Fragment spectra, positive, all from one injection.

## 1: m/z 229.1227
229.122 61 precursor
187.075 12 C12H11O2+ loss of C3H6
173.060 11 C11H9O2+ loss of C4H8
157.102 9 C12H13+ loss of C3H4O2
149.060 43 C9H9O2+ loss of C6H8
143.086 25 C11H11+ loss of C4H6O2
136.049 9
135.044 100 C8H7O2+ loss of C7H10
129.070 13 C10H9+
107.086 11 C8H11+
107.049 9 C7H7O+
105.070 18 C8H9+
95.086 12 C7H11+
91.054 13 C7H7+
Interpretation: The ion is C15H17O2+. Confidence 0.99. Eluted at 4.0 min.

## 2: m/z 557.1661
303.085 3
285.075 2
178.058 11
177.055 100 C10H9O3+
169.050 16 C8H9O4+
146.032 2
145.028 24 C9H5O2+
117.033 3
109.028 4
Interpretation: The ion is C28H29O12+. Class: Cinnamic acids and derivatives. Confidence 0.91. Eluted at 4.1 min.

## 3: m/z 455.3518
455.352 95 precursor
438.344 35
437.342 96 C30H45O2+ loss of H2O
201.164 36 C15H21+
191.143 43 C13H19O+
187.148 40 C14H19+
185.133 98 C14H17+
173.133 39 C13H17+
159.119 37
143.107 100 C8H15O2+
125.096 51 C8H13O+
109.101 37 C8H13+
107.086 36 C8H11+
97.101 54 C7H13+
Interpretation: The ion is C30H47O3+. Confidence 1.00. Eluted at 3.8 min.

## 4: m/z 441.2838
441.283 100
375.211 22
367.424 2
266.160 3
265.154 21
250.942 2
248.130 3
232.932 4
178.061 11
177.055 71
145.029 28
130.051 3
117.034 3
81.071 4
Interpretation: No annotation. Eluted at 4.1 min.

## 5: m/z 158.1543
158.154 100 precursor
153.956 1
146.961 2
135.945 1
131.974 1
128.951 3
125.003 3
117.960 1
116.107 1
113.964 2
106.992 1
103.095 2
102.091 37 C5H12NO+ loss of C4H8
97.008 1
Interpretation: Ion C9H20NO+, likely [M+H]+ of C9H19NO; structure open. Confidence 0.97. Eluted at 4.0 min.

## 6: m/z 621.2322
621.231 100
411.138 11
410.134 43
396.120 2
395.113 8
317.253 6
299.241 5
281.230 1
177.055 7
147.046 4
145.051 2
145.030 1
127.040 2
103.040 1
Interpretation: Unknown. Eluted at 3.9 min.

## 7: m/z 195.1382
195.141 40
178.050 70
150.055 52
149.133 41 C11H17+ loss of CH2O2
135.117 38 C10H15+ loss of C2H4O2
135.044 60
133.101 34 C10H13+ loss of C2H6O2
113.964 59
107.086 38 C8H11+ loss of C4H8O2
95.086 39 C7H11+
93.070 80 C7H9+
81.070 100 C6H9+
81.034 34 C5H5O+
79.054 35 C6H7+
Interpretation: The ion is C12H19O2+. Confidence 1.00. Eluted at 4.1 min.

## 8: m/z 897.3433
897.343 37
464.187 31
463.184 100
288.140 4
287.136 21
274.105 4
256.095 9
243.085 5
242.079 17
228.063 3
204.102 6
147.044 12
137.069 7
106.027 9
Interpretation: Not annotated. Eluted at 3.7 min.

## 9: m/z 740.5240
601.512 12
600.506 55
599.504 100 C39H67O4+
306.278 11 C20H36NO+
133.103 8
123.117 13 C9H15+
121.102 9 C9H13+
109.101 17 C8H13+
107.086 9 C8H11+
95.086 41 C7H11+
93.070 16 C7H9+
83.086 10 C6H11+
81.070 44 C6H9+
79.055 10 C6H7+
Interpretation: Level 3: PE 36:4 | C41H74NO8P | [M+H]+. Eluted at 4.4 min.

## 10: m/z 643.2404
498.259 15
468.250 9
263.091 14 C14H15O5+
234.112 16
225.076 13 C11H13O5+
192.074 12
191.070 100 C11H11O3+
182.053 10
181.050 98 C9H9O4+
177.055 24
167.071 38 C9H11O3+
163.076 10 C10H11O2+
147.044 10
131.049 10 C9H7O+
Interpretation: Formula C33H38O13, ion [M+H]+. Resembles HDPP-syringaresinol (COc1cc(C(=O)C(CO)Oc2c(OC)cc(C3OCC4C(c5cc(OC)c(O)c(OC)c5)OCC34)cc2OC)cc(OC)c1O) but not peak for peak; possibly an isomer. Eluted at 3.6 min.

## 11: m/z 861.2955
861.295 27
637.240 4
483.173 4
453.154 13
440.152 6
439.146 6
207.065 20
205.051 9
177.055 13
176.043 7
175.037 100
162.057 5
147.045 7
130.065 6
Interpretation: No annotation. Eluted at 3.7 min.

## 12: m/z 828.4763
456.355 39
455.352 100 C30H47O3+
438.344 20
437.342 48 C30H45O2+
187.151 11
185.132 29 C14H17+
177.055 16 C10H9O3+
161.135 13
145.049 24 C6H9O4+
143.107 25 C8H15O2+
141.019 25 C6H5O4+
127.039 16 C6H7O3+
97.029 11 C5H5O2+
85.029 28 C4H5O2+
Interpretation: The ion is C42H70NO15+. Confidence 0.93. Eluted at 3.9 min.

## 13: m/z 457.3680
439.357 64 C30H47O2+ loss of H2O
421.346 79 C30H45O+ loss of 2 H2O
201.164 46 C15H21+
191.143 54 C13H19O+
187.148 45 C14H19+
185.132 89 C14H17+
173.133 47 C13H17+
161.133 44 C12H17+
147.119 36
135.119 39
127.112 100 C8H15O+
121.101 39 C9H13+
109.101 57 C8H13+
107.086 49 C8H11+
Interpretation: The ion is C30H49O3+. Confidence 1.00. Eluted at 3.9 min.

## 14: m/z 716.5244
577.520 7 C37H69O4+
576.508 51 C37H68O4+•
575.504 100 C37H67O4+
447.354 4
177.057 9
147.046 6
123.118 10
109.101 15 C8H13+
97.102 7 C7H13+
95.086 31 C7H11+
93.071 6 C7H9+
85.102 9 C6H13+
83.086 11 C6H11+
81.070 31 C6H9+
Interpretation: [M+H]+ of PE 34:2, C39H74NO8P (rule-based lipid annotation). Eluted at 3.7 min.

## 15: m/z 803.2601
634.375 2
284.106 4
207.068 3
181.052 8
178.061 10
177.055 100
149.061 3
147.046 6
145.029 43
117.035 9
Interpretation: No annotation. Eluted at 4.6 min.

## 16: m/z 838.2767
515.155 5 C26H27O11+
304.089 3
303.086 14 C16H15O6+
178.058 11
177.055 100 C10H9O3+
145.029 13 C9H5O2+
127.039 5 C6H7O3+
109.029 9 C6H5O2+
Interpretation: [M+NH4]+ of C38H44O20: Smiglaside C (Not validated), COc1cc(C=CC(=O)OCC2OC(CO)(OC3OC(COC(C)=O)C(OC(C)=O)C(O)C3OC(C)=O)C(OC(=O)C=Cc3ccc(O)c(OC)c3)C2O)ccc1O, or an isomer much like it. Confidence 0.98. Eluted at 3.7 min.
Possible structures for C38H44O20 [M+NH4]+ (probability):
- Smiglaside C (Not validated), COc1cc(C=CC(=O)OCC2OC(CO)(OC3OC(COC(C)=O)C(OC(C)=O)C(O)C3OC(C)=O)C(OC(=O)C=Cc3ccc(O)c(OC)c3)C2O)ccc1O, p=0.35
- COc1cc(C=CC(=O)OCC2OC(COC(C)=O)(OC3OC(COC(C)=O)C(O)C(O)C3O)C(OC(=O)C=Cc3ccc(O)c(OC)c3)C2OC(C)=O)ccc1O, p=0.03
- other, p=0.62

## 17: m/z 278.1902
278.190 100 precursor
234.136 10
233.133 40 C18H17+ loss of C2H7N
218.109 6 C17H14+•
205.101 6 C16H13+ loss of C4H11N
191.086 14 C15H11+ loss of C5H13N
179.085 3 C14H11+ loss of C6H13N
178.078 3
155.086 7 C12H11+
118.074 3
117.070 23 C9H9+
105.070 24 C8H9+
91.054 31 C7H7+
84.081 9 C5H10N+
Interpretation: The ion is C20H24N+. Class: Dibenzocycloheptenes. Confidence 1.00. Eluted at 3.9 min.

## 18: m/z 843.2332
843.232 100 precursor
555.158 3 C21H31O17+
538.139 7
537.137 22
344.083 6
343.079 34
343.041 2
329.085 12
268.167 2
207.069 4
177.054 14 C10H9O3+
162.056 2
147.046 9
145.030 4
Interpretation: [M+Na]+ of C38H44O20: Smiglaside C (Not validated), COc1cc(C=CC(=O)OCC2OC(CO)(OC3OC(COC(C)=O)C(OC(C)=O)C(O)C3OC(C)=O)C(OC(=O)C=Cc3ccc(O)c(OC)c3)C2O)ccc1O, or an isomer much like it. Confidence 0.92. Eluted at 3.7 min.
Possible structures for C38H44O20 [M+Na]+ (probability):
- Smiglaside C (Not validated), COc1cc(C=CC(=O)OCC2OC(CO)(OC3OC(COC(C)=O)C(OC(C)=O)C(O)C3OC(C)=O)C(OC(=O)C=Cc3ccc(O)c(OC)c3)C2O)ccc1O, p=0.41
- COc1cc(C=CC(=O)OCC2OC(COC(C)=O)(OC3OC(COC(C)=O)C(O)C(O)C3OC(C)=O)C(OC(=O)C=Cc3ccc(O)c(OC)c3)C2O)ccc1O, p=0.04
- other, p=0.55

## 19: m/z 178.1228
178.123 100 precursor
165.042 1
162.056 1
151.075 2
151.059 4
150.055 38
135.032 4
122.060 3 C7H8NO+ loss of C4H8
120.053 5
119.049 48 C8H7O+ loss of C3H9N
116.002 8
97.991 11
95.049 3 C6H7O+ loss of C5H9N
91.054 14 C7H7+ loss of C4H9NO
Interpretation: The ion is C11H16NO+. Confidence 0.96. Eluted at 4.4 min.

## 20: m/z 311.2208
294.215 30
293.210 100 C18H29O3+ loss of H2O
275.205 31
266.915 30
248.900 45
189.113 37 C9H17O4+
163.112 37 C11H15O+
125.096 31 C8H13O+
109.101 42 C8H13+
99.080 32 C6H11O+
97.101 26 C7H13+
95.086 30 C7H11+
93.070 27 C7H9+
83.086 25 C6H11+
Interpretation: The ion is C18H31O4+. Confidence 0.99. Eluted at 4.1 min.

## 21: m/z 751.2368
751.236 100 precursor
506.113 4
409.163 37
296.080 3
177.055 28 C10H9O3+
147.046 5
Interpretation: Ion C40H40NaO13+, likely [M+Na]+ of C40H40O13; structure open. This ion alone may not settle the call. Confidence 0.92. Eluted at 4.4 min.

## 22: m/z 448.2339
390.195 2
298.136 5
297.133 29 C15H21O6+
279.122 8 C15H19O5+
151.075 6 C9H11O2+
134.068 11
133.065 100 C9H9O+
129.055 5 C6H9O3+
111.045 2
81.034 4 C5H5O+
Interpretation: Ion C24H34NO7+, likely [M+NH4]+ of C24H30O7; structure open. Class: Benzene and substituted derivatives. Confidence 0.91. Eluted at 4.6 min.

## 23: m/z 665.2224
665.221 100 precursor
635.209 3
442.152 5
441.149 33
440.145 96
426.125 4
425.121 16
402.125 3
401.121 13
371.111 4
287.088 3
231.063 5 C11H12NaO4+
217.048 5 C10H10NaO4+
177.054 5 C10H9O3+
Interpretation: Ion C33H38NaO13+, likely [M+Na]+ of C33H38O13; structure open. Confidence 0.99. Eluted at 3.6 min.
Possible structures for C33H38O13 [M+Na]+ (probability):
- HDPP-syringaresinol, COc1cc(C(=O)C(CO)Oc2c(OC)cc(C3OCC4C(c5cc(OC)c(O)c(OC)c5)OCC34)cc2OC)cc(OC)c1O (in silico), p=0.23
- other, p=0.77

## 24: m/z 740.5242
601.517 10 C39H69O4+
600.507 51
599.503 100 C39H67O4+
177.057 6
133.101 8 C10H13+
123.117 10 C9H15+
121.101 8 C9H13+
109.101 14 C8H13+
107.086 11 C8H11+
95.086 32 C7H11+
93.070 11 C7H9+
83.086 7 C6H11+
81.070 39 C6H9+
79.055 8 C6H7+
Interpretation: Level 3: PE 36:4 | C41H74NO8P | [M+H]+. Only the total of carbons and double bonds is known. Eluted at 3.9 min.

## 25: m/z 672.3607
300.240 19
299.237 76 C21H31O+
282.230 29
281.226 100 C21H29+
189.128 14 C13H17O+
163.060 13 C6H11O5+
161.133 29 C12H17+
149.133 22 C11H17+
145.050 54 C6H9O4+
141.018 55 C6H5O4+
127.039 28 C6H7O3+
97.029 22 C5H5O2+
85.065 35 C5H9O+
85.029 64 C4H5O2+
Interpretation: Ion C33H54NO13+, likely [M+NH4]+ of C33H50O13; structure open. Confidence 0.90. Eluted at 3.6 min.

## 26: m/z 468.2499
468.250 98 precursor
451.233 7
323.221 7
322.213 24 C17H28N3O3+
292.201 21 C16H26N3O2+
248.128 12 C14H18NO3+
234.117 9
205.106 19
204.102 100 C12H14NO2+
178.061 9
177.055 63 C10H9O3+
147.044 53 C9H7O2+
145.029 20 C9H5O2+
140.070 7 C7H10NO2+
Interpretation: The ion is C26H34N3O5+. Class: Cinnamic acids and derivatives. Confidence 1.00. Eluted at 3.6 min.

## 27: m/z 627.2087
226.083 16 C11H14O5+•
225.076 26 C11H13O5+
208.073 25 C11H12O4+•
207.065 13 C11H11O4+
193.050 10 C10H9O4+
192.074 15
191.070 100 C11H11O3+
181.050 52 C9H9O4+
179.034 10 C9H7O4+
165.055 14 C9H9O3+
163.076 16 C10H11O2+
151.039 26 C8H7O3+
137.060 11 C8H9O2+
131.049 17 C9H7O+
Interpretation: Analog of HDPP-syringaresinol (COc1cc(C(=O)C(CO)Oc2c(OC)cc(C3OCC4C(c5cc(OC)c(O)c(OC)c5)OCC34)cc2OC)cc(OC)c1O); mass difference -16.0313, -CH4. 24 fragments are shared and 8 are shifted. Ion C32H35O13+, neutral C32H34O13. The link is tentative. Eluted at 3.7 min.

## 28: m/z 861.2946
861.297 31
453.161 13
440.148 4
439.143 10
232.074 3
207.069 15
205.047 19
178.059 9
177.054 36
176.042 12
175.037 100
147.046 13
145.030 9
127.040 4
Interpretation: Unknown. Eluted at 3.8 min.

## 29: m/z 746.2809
384.153 18
383.149 61 C22H23O6+
368.126 6
352.128 4
351.122 11 C21H19O5+
323.132 5 C13H23O9+
291.100 6 C19H15O3+
263.110 4
231.102 7 C14H15O3+
229.086 5 C14H13O3+
167.070 9 C9H11O3+
148.048 9
147.044 100 C9H7O2+
119.049 7 C8H7O+
Interpretation: Ion C40H44NO13+, likely [M+NH4]+ of C40H40O13; structure open. Confidence 0.99. Eluted at 4.4 min.
Possible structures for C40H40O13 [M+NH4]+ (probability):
- COc1cc(C2OC(c3cc(OC)c(O)c(OC)c3)C(COC(=O)C=Cc3ccc(O)cc3)C2COC(=O)C=Cc2ccc(O)cc2)cc(OC)c1O, p=0.30
- COc1cc(C2OC(c3cc(OC)c(O)c(OC)c3)C(COC(=O)C=Cc3ccc(O)cc3)C2COC(=O)C=Cc2ccc(O)cc2)cc(CO)c1O, p=0.07
- other, p=0.63

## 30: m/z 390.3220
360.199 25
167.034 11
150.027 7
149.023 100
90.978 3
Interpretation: Unknown. Eluted at 4.3 min.

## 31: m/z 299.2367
299.238 53 precursor
282.229 28
281.226 100 C21H29+ loss of H2O
225.165 21 C17H21+ loss of C4H10O
199.148 19 C15H19+
185.133 20 C14H17+
171.117 26 C13H15+
161.133 59 C12H17+
159.117 34 C12H15+
149.133 24 C11H17+
147.117 26 C11H15+
131.086 25 C10H11+
85.065 48 C5H9O+
81.070 35 C6H9+
Interpretation: The ion is C21H31O+. Class: Steroids and steroid derivatives. Confidence 1.00. Possibly an in-source product of scan 25. Eluted at 3.6 min.

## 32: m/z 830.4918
457.370 26 C30H49O3+
440.360 27
439.357 100 C30H47O2+
421.347 72 C30H45O+
205.050 23 C11H9O4+
191.145 23
185.132 39 C14H17+
163.060 26 C6H11O5+
145.050 48 C6H9O4+
141.018 50 C6H5O4+
127.113 23
127.040 26
109.102 25 C8H13+
85.028 45 C4H5O2+
Interpretation: The ion is C42H72NO15+. Confidence 0.93. Eluted at 3.9 min.

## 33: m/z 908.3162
557.177 3
345.097 8 C18H17O7+
303.085 5 C16H15O6+
285.080 4
279.090 3
229.071 4 C10H13O6+
178.061 13
177.055 100 C10H9O3+
177.033 3
169.049 16 C8H9O4+
145.028 14 C9H5O2+
127.039 18 C6H7O3+
109.028 32 C6H5O2+
81.034 2
Interpretation: Ion C42H54NO21+, likely [M+NH4]+ of C42H50O21; structure open. Confidence 0.91. Eluted at 4.2 min.

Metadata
Species: Zea mays
Mass spectrometer: Q-Exactive
Study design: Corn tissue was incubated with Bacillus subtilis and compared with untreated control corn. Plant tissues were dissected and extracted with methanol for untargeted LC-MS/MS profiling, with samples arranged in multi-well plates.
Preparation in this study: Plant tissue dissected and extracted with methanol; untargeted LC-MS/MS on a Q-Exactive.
Treatment: untreated control
Material: corn plant tissue
Extract: methanol
Study: Corn-Bacillus Interaction V
MassIVE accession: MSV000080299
